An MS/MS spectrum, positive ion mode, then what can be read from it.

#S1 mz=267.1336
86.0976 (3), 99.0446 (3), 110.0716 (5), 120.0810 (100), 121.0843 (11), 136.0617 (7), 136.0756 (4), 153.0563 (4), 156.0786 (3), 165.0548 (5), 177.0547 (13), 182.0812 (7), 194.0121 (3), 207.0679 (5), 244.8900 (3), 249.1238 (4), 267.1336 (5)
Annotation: Ion C13H19N2O4+, likely [M+H]+ of C13H18N2O4; structure open. Retention time: 34 s.
Peaks:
  m/z 267.1336 C13H19N2O4+ precursor
  m/z 182.0812 C9H12NO3+ (C4H7NO lost)
  m/z 177.0547 C10H9O3+ (C3H10N2O lost)
  m/z 165.0548 C9H9O3+
  m/z 120.0810 C8H10N+

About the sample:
Listed for the study as a whole: Homo sapiens, environmental samples
MS platform: Orbitrap (Q-Exactive)
Preparation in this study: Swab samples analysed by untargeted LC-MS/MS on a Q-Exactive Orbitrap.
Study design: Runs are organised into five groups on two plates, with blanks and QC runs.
This injection: material: swab
